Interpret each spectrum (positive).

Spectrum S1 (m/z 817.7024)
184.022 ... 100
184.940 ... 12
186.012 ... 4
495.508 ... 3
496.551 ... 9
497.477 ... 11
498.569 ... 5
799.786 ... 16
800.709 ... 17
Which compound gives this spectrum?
No annotation. Eluted at 67.3 min.

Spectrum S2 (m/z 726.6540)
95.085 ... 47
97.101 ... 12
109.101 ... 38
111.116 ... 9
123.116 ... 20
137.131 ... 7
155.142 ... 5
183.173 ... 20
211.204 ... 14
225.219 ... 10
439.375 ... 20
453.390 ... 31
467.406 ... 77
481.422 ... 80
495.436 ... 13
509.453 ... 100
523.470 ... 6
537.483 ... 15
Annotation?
Level 3: TG 41:0 | C44H84O6 | [M+NH4]+. Eluted at 67.4 min.
Peak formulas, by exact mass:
- 537.483 C34H65O4+ (loss of C10H23NO2)
- 523.470 C33H63O4+
- 509.453 C32H61O4+
- 495.436 C31H59O4+
- 481.422 C30H57O4+
- 467.406 C29H55O4+
- 453.390 C28H53O4+
- 439.375 C27H51O4+
- 225.219 C15H29O+
- 211.204 C14H27O+
- 183.173 C12H23O+
- 155.142 C10H19O+
- 137.131 C10H17+
- 123.116 C9H15+
- 111.116 C8H15+
- 109.101 C8H13+
- 97.101 C7H13+
- 95.085 C7H11+

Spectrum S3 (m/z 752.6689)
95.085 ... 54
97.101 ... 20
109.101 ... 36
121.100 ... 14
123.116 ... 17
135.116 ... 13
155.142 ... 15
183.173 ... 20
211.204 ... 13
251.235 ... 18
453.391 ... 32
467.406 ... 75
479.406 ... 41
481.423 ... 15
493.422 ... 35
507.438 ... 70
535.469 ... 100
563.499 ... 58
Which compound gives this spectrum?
[M+NH4]+ of TG 43:1, C46H86O6 (rule-based lipid annotation). Eluted at 67.6 min.
Peak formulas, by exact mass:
- 563.499 C36H67O4+ (loss of C10H23NO2)
- 535.469 C34H63O4+
- 507.438 C32H59O4+
- 493.422 C31H57O4+
- 481.423 C30H57O4+
- 479.406 C30H55O4+
- 467.406 C29H55O4+
- 453.391 C28H53O4+
- 251.235 C17H31O+
- 211.204 C14H27O+
- 183.173 C12H23O+
- 155.142 C10H19O+
- 135.116 C10H15+
- 123.116 C9H15+
- 121.100 C9H13+
- 109.101 C8H13+
- 97.101 C7H13+
- 95.085 C7H11+

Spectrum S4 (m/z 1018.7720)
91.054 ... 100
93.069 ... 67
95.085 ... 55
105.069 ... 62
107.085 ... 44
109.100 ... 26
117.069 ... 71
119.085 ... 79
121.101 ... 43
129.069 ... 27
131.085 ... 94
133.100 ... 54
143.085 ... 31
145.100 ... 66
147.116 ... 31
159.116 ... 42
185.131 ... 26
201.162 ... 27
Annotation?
C67H104NO6+; most likely C67H100O6 as [M+NH4]+. No structure assigned. Eluted at 67.6 min.
Peak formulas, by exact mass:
- 201.162 C15H21+
- 185.131 C14H17+
- 159.116 C12H15+
- 147.116 C11H15+
- 145.100 C11H13+
- 143.085 C11H11+
- 133.100 C10H13+
- 131.085 C10H11+
- 129.069 C10H9+
- 121.101 C9H13+
- 119.085 C9H11+
- 117.069 C9H9+
- 109.100 C8H13+
- 107.085 C8H11+
- 105.069 C8H9+
- 95.085 C7H11+
- 93.069 C7H9+
- 91.054 C7H7+

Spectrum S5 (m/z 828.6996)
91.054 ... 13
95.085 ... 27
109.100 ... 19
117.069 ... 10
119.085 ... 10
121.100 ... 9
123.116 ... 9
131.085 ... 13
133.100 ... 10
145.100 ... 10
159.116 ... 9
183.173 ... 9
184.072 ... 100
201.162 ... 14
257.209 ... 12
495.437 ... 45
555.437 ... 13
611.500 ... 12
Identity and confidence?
Level 3: TG 49:5 | C52H90O6 | [M+NH4]+. Eluted at 67.6 min.
Peak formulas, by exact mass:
- 611.500 C40H67O4+
- 555.437 C36H59O4+
- 495.437 C31H59O4+
- 257.209 C15H29O3+
- 201.162 C15H21+
- 183.173 C12H23O+
- 159.116 C12H15+
- 145.100 C11H13+
- 133.100 C10H13+
- 131.085 C10H11+
- 123.116 C9H15+
- 121.100 C9H13+
- 119.085 C9H11+
- 117.069 C9H9+
- 109.100 C8H13+
- 95.085 C7H11+
- 91.054 C7H7+

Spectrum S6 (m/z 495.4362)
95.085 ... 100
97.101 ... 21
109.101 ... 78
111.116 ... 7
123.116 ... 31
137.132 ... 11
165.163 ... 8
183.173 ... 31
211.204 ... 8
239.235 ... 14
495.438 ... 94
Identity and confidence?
The ion is C31H59O4+. Eluted at 67.7 min.
Peak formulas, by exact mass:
- 495.438 C31H59O4+ (precursor)
- 239.235 C16H31O+
- 211.204 C14H27O+
- 183.173 C12H23O+
- 165.163 C12H21+
- 137.132 C10H17+
- 123.116 C9H15+
- 111.116 C8H15+
- 109.101 C8H13+
- 97.101 C7H13+
- 95.085 C7H11+

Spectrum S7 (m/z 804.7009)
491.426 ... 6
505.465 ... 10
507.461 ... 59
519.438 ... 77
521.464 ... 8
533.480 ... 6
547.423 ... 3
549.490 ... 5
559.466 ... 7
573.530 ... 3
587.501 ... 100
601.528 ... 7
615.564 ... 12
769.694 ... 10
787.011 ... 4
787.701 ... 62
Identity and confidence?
The ion is C50H94NO6+. Eluted at 67.8 min.
Peak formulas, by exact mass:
- 787.701 C50H93NO5+•
- 587.501 C38H67O4+
- 519.438 C33H59O4+
- 491.426 C28H59O6+

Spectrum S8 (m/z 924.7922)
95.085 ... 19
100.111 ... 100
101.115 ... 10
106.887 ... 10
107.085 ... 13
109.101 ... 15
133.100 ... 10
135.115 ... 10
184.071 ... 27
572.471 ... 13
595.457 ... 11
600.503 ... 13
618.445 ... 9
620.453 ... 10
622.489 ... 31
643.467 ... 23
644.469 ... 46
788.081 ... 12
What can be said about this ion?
The ion is C59H106NO6+. Eluted at 67.8 min.
Peak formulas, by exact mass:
- 595.457 C38H61NO4+•
- 184.071 C9H12O4+•
- 133.100 C10H13+
- 109.101 C8H13+
- 107.085 C8H11+
- 95.085 C7H11+

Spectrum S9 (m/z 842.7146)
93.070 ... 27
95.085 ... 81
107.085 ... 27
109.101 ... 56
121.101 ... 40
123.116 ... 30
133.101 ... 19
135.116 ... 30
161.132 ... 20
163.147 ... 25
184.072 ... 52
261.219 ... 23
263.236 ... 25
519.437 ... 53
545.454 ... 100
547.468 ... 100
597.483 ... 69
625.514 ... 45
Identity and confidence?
[M+NH4]+ of TG 50:5, C53H92O6 (rule-based lipid annotation). Eluted at 67.9 min.
Peak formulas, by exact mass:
- 625.514 C41H69O4+
- 597.483 C39H65O4+
- 547.468 C35H63O4+
- 545.454 C35H61O4+
- 519.437 C33H59O4+
- 263.236 C18H31O+
- 261.219 C18H29O+
- 163.147 C12H19+
- 161.132 C12H17+
- 135.116 C10H15+
- 133.101 C10H13+
- 123.116 C9H15+
- 121.101 C9H13+
- 109.101 C8H13+
- 107.085 C8H11+
- 95.085 C7H11+
- 93.070 C7H9+

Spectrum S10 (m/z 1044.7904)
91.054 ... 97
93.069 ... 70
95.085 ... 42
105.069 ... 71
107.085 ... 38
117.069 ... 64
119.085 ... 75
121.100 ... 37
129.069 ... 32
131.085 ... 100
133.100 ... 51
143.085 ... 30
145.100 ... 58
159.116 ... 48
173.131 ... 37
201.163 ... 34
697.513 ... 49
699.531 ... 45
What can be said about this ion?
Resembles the [M+NH4]+ spectrum of TG 60:12 (m/z 968.7702); the precursor differs by +C6H4. (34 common, 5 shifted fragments) So [M+NH4]+ of C69H102O6. Eluted at 67.9 min.
Peak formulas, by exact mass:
- 697.513 C47H69O4+
- 201.163 C15H21+
- 173.131 C13H17+
- 159.116 C12H15+
- 145.100 C11H13+
- 143.085 C11H11+
- 133.100 C10H13+
- 131.085 C10H11+
- 129.069 C10H9+
- 121.100 C9H13+
- 119.085 C9H11+
- 117.069 C9H9+
- 107.085 C8H11+
- 105.069 C8H9+
- 95.085 C7H11+
- 93.069 C7H9+
- 91.054 C7H7+

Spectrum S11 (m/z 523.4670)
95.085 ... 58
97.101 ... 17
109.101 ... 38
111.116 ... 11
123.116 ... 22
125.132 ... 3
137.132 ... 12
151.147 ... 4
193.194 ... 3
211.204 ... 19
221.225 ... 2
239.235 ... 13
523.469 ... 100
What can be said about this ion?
The ion is C33H63O4+. Likely class: Glycerolipids. Eluted at 67.9 min.
Peak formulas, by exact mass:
- 523.469 C33H63O4+ (precursor)
- 239.235 C16H31O+
- 221.225 C16H29+
- 211.204 C14H27O+
- 193.194 C14H25+
- 151.147 C11H19+
- 137.132 C10H17+
- 125.132 C9H17+
- 123.116 C9H15+
- 111.116 C8H15+
- 109.101 C8H13+
- 97.101 C7H13+
- 95.085 C7H11+

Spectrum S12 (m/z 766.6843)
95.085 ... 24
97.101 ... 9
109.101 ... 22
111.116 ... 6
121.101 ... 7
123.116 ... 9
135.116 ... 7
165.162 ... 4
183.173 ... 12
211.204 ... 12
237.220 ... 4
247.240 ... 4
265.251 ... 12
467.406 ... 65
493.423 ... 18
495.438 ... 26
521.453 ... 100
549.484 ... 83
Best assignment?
Level 3: TG 44:1 | C47H88O6 | [M+NH4]+. Eluted at 67.9 min.
Peak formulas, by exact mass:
- 549.484 C35H65O4+
- 521.453 C33H61O4+
- 495.438 C31H59O4+
- 493.423 C31H57O4+
- 467.406 C29H55O4+
- 265.251 C18H33O+
- 237.220 C16H29O+
- 211.204 C14H27O+
- 183.173 C12H23O+
- 165.162 C12H21+
- 135.116 C10H15+
- 123.116 C9H15+
- 121.101 C9H13+
- 111.116 C8H15+
- 109.101 C8H13+
- 97.101 C7H13+
- 95.085 C7H11+

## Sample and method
Species: Mus musculus
Run details: strain: C57BL/6J; method: LC-MS/MS lipidomics, HSS T3 column, Velos Orbitrap, positive mode; material: lung
Dataset: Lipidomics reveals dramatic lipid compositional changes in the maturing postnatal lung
